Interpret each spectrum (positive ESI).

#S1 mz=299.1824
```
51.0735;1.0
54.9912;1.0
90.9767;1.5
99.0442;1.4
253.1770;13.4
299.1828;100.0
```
C14H28NaO5+; most likely C14H28O5 as [M+Na]+. No structure assigned. This ion alone may not settle the call. (p = 0.91). It comes off at 147 s.
Peak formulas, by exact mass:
  299.1828 C14H28NaO5+ precursor
  253.1770 C13H26NaO3+
  99.0442 C5H7O2+

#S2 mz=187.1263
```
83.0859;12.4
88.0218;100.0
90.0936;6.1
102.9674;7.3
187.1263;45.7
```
C9H19N2S+; most likely C9H18N2S as [M+H]+. No structure assigned. (p = 0.91). It comes off at 36 s.
Peak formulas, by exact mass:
  187.1263 C9H19N2S+ precursor
  88.0218 C3H6NS+
  83.0859 C6H11+

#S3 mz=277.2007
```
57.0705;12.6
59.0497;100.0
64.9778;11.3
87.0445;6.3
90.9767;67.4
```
C14H29O5+; most likely C14H28O5 as [M+H]+. No structure assigned. (p = 0.94). It comes off at 148 s.
Peak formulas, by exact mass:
  87.0445 C4H7O2+
  59.0497 C3H7O+
  57.0705 C4H9+

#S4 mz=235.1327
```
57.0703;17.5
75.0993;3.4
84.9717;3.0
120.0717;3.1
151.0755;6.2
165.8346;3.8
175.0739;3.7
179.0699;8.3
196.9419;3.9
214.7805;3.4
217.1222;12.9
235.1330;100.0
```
The ion is C14H19O3+. (p = 1.00). It comes off at 145 s.
Peak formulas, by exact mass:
  235.1330 C14H19O3+ precursor
  217.1222 C14H17O2+
  179.0699 C10H11O3+
  151.0755 C9H11O2+
  57.0703 C4H9+

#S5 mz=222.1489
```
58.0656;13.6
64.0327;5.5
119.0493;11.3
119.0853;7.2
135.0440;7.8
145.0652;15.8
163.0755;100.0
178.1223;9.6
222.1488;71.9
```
The ion is C13H20NO2+. (p = 1.00). It comes off at 111 s.
Peak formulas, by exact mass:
  222.1488 C13H20NO2+ precursor
  178.1223 C11H16NO+
  163.0755 C10H11O2+
  145.0652 C10H9O+
  135.0440 C8H7O2+
  119.0853 C9H11+
  119.0493 C8H7O+
  58.0656 C3H8N+

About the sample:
Mass spectrometer: Q Exactive
Run type: blank
Title: ONR Primary - Rat - fecal
Keywords: ONR, Stool, metabolomics, sleep, GNPS
MassIVE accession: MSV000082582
